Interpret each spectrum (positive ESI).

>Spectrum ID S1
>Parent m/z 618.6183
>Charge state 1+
  [250.2516 0.067] C17H32N+
  [252.2676 0.061] C17H34N+
  [264.2682 0.606] C18H34N+
  [282.2782 0.100] C18H36NO+
  [354.3720 0.018]
  [588.6050 0.030] C40H78NO+
  [600.6066 0.123] C41H78NO+
  [616.6254 0.015]
  [618.6169 1.000] precursor
//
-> Composition C41H80NO2+; not identified further. Likely class: Sphingolipids. (p = 1.00). Retention time: 521 s.

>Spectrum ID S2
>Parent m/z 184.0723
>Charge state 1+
  [56.0526 0.012]
  [60.0834 0.031]
  [71.0745 0.058]
  [80.9738 0.019] H2O3P+
  [83.0003 0.010]
  [86.0975 0.160] C5H12N+
  [98.9845 0.136] H4O4P+
  [104.1083 0.020]
  [124.9994 0.424] C2H6O4P+
  [166.0613 0.031]
  [166.0781 0.015]
  [184.0726 1.000] precursor
//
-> Composition C5H15NO4P+; not identified further. (p = 1.00). Retention time: 503 s.

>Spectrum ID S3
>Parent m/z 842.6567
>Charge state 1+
  [184.0728 0.216] C5H15NO4P+
  [185.0758 0.010]
  [666.6044 0.005]
  [782.5623 0.008]
  [783.5191 0.006]
  [783.5645 0.031]
  [784.5665 0.005]
  [835.6572 0.009]
  [842.6589 1.000] precursor
//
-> phosphatidylcholine; PC 40:2; C48H92NO8P; [M+H]+. Retention time: 489 s.

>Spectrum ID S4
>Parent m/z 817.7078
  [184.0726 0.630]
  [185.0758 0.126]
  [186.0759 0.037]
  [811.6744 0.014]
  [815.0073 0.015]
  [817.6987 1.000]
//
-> No confident match or formula. Retention time: 486 s.

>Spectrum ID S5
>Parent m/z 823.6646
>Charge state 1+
  [640.5999 0.154]
  [764.5925 0.301] C43H84NNaO6P+
  [821.0184 0.008]
  [823.6641 1.000] precursor
//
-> [M+Na]+ of SM 41:1;O2, C46H93N2O6P. (p = 0.95). Retention time: 488 s.

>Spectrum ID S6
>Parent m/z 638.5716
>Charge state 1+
  [265.2519 0.028]
  [337.2735 0.030]
  [339.2893 0.738] C21H39O3+
  [341.3041 0.034]
  [603.5334 1.000] C39H71O4+
  [621.5441 0.075] C39H73O5+
  [638.5727 0.373] precursor
//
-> Level 3: DG 18:1_18:1 | C39H72O5 | [M+NH4]+. Retention time: 485 s.

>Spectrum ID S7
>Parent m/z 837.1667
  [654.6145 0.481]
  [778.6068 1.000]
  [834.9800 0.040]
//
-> Unassigned. Retention time: 507 s.

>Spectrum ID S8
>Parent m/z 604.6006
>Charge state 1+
  [224.2364 0.029] C15H30N+
  [236.2363 0.282] C16H30N+
  [250.2505 0.020]
  [252.2678 0.021] C17H34N+
  [254.2474 0.037] C16H32NO+
  [264.2678 0.245] C18H34N+
  [282.2786 0.037] C18H36NO+
  [368.3849 0.009]
  [574.5881 0.026] C39H76NO+
  [586.5891 0.077] C40H76NO+
  [602.6622 0.008]
  [604.6006 1.000] precursor
//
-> Composition C40H78NO2+; not identified further. Likely class: Sphingolipids. (p = 0.99). Retention time: 511 s.

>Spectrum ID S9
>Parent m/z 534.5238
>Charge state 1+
  [83.0881 0.007]
  [107.0842 0.008]
  [252.2661 0.036]
  [256.9733 0.008]
  [264.2680 0.286] C18H34N+
  [270.2770 0.006]
  [282.2785 0.052] C18H36NO+
  [294.2780 0.050] C19H36NO+
  [504.5218 0.019]
  [516.5138 0.276] C35H66NO+
  [532.8122 0.010]
  [534.5219 1.000] precursor
//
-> ceramide; Cer 18:1;O2/17:0; C35H69NO3; [M+H-H2O]+. Retention time: 511 s.

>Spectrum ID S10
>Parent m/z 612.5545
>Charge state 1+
  [313.2739 0.375] C19H37O3+
  [339.2892 0.360] C21H39O3+
  [577.5184 1.000] C37H69O4+
  [595.5287 0.060] C37H71O5+
  [612.5553 0.241] precursor
//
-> Lipid: DG 16:0_18:1 (C37H70O5, [M+NH4]+). Retention time: 480 s.

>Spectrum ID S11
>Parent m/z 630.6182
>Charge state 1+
  [250.2516 0.012]
  [252.2683 0.033] C17H34N+
  [262.2526 0.125] C18H32N+
  [264.2683 0.347] C18H34N+
  [280.2634 0.017] C18H34NO+
  [282.2789 0.058] C18H36NO+
  [600.6047 0.025] C41H78NO+
  [612.6050 0.078] C42H78NO+
  [630.6164 1.000] precursor
//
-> Composition C42H80NO2+; not identified further. Likely class: Sphingolipids. (p = 1.00). Retention time: 511 s.

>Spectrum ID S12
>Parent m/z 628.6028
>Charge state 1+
  [236.2408 0.007]
  [250.2533 0.024] C17H32N+
  [252.2674 0.023] C17H34N+
  [262.2530 0.268] C18H32N+
  [264.2679 0.225] C18H34N+
  [280.2622 0.043] C18H34NO+
  [282.2795 0.032] C18H36NO+
  [439.3809 0.008]
  [598.5872 0.023]
  [610.5913 0.087] C42H76NO+
  [626.5739 0.007]
  [628.6009 1.000] precursor
//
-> [M+H-H2O]+ of Cer 42:3;O2, C42H79NO3 (rule-based lipid annotation). Retention time: 490 s.

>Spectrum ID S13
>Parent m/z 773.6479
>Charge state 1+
  [184.0728 0.168] C5H15NO4P+
  [185.0786 0.018]
  [264.2686 0.034] C18H34N+
  [392.3868 0.020]
  [614.6214 0.175] C42H80NO+
  [632.6330 0.502] C42H82NO2+
  [712.5972 0.026] C42H83NO5P+
  [712.6156 0.016]
  [755.6420 0.113] C44H88N2O5P+
  [773.6511 1.000] precursor
//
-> Composition C44H90N2O6P+; not identified further. Likely class: Organic phosphoric acids and derivatives. (p = 1.00). Retention time: 500 s.

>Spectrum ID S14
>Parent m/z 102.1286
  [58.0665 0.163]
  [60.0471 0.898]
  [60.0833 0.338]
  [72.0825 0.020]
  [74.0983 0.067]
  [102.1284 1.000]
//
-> No annotation. Retention time: 495 s.

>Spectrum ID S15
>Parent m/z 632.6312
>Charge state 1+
  [252.2680 0.037] C17H34N+
  [262.2509 0.012]
  [264.2682 0.410] C18H34N+
  [265.2740 0.025]
  [282.2788 0.055] C18H36NO+
  [282.2927 0.011]
  [368.3903 0.014]
  [602.6385 0.011]
  [614.6252 0.053] C42H80NO+
  [632.6313 1.000] precursor
//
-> Head-group and chain ions give ceramide: Cer 18:1;O2/24:0, C42H83NO3, [M+H-H2O]+. Double-bond positions are not determined. Retention time: 490 s.

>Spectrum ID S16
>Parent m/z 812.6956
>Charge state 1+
  [184.0730 0.189]
  [252.2692 0.027] C17H34N+
  [264.2687 0.262] C18H34N+
  [614.6216 0.115]
  [616.6435 0.027]
  [632.6318 0.479] C42H82NO2+
  [650.6403 0.062]
  [792.1140 0.026]
  [794.6845 1.000] C48H92NO7+
  [812.6859 0.738]
//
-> Tentative: HexCer 18:1;O2/24:0 (C48H93NO8, [M+H]+). Class: hexosylceramide. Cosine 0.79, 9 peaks. Retention time: 504 s.

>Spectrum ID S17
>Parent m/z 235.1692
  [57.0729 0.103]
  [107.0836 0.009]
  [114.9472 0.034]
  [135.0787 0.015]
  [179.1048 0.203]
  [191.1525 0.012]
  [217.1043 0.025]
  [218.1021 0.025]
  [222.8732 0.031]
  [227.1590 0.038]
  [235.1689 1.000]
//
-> No confident match or formula. Retention time: 520 s.

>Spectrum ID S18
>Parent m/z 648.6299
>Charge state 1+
  [252.2669 0.031]
  [262.2524 0.175] C18H32N+
  [264.2678 0.385] C18H34N+
  [280.2599 0.037]
  [282.2776 0.055] C18H36NO+
  [600.6080 0.031]
  [612.6058 0.119] C42H78NO+
  [630.6158 1.000] C42H80NO2+
  [648.6255 0.296] precursor
//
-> Lipid: Cer 42:2;O2 (C42H81NO3, [M+H]+). Retention time: 511 s.

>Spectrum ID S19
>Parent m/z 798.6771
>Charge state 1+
  [184.0726 0.158] C9H12O4+•
  [250.2527 0.076] C17H32N+
  [264.2679 0.248] C18H34N+
  [282.2793 0.030]
  [600.6031 0.110] C41H78NO+
  [618.6152 0.451] C41H80NO2+
  [636.6241 0.062] C41H82NO3+
  [739.4570 0.025]
  [739.5483 0.022]
  [780.6679 1.000] C47H90NO7+
  [798.6786 0.384] precursor
//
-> C47H92NO8+; most likely C47H91NO8 as [M+H]+. No structure assigned. Likely class: Sphingolipids. (p = 1.00). Retention time: 491 s.

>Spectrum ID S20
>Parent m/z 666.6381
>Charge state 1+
  [252.2729 0.006]
  [264.2684 0.022] C18H34N+
  [282.2775 0.022] C18H36NO+
  [283.2669 0.011]
  [300.2897 0.021] C18H38NO2+
  [309.2761 0.008]
  [311.2933 0.145] C20H39O2+
  [318.2989 0.009]
  [340.2911 0.010]
  [369.3491 0.008]
  [630.6194 0.033] C42H80NO2+
  [631.5551 0.024]
  [648.6274 0.238] C42H82NO3+
  [649.5609 0.017]
  [664.4833 0.011]
  [666.6379 1.000] precursor
//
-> C42H84NO4+; most likely C42H83NO4 as [M+H]+. No structure assigned. Likely class: Sphingolipids. (p = 0.95). Retention time: 490 s.

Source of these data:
Organism: Homo sapiens
Preparation in this study: Serum lipid extraction.
Method: LC-QTOF positive mode
Clinical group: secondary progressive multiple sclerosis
Material: serum
Project: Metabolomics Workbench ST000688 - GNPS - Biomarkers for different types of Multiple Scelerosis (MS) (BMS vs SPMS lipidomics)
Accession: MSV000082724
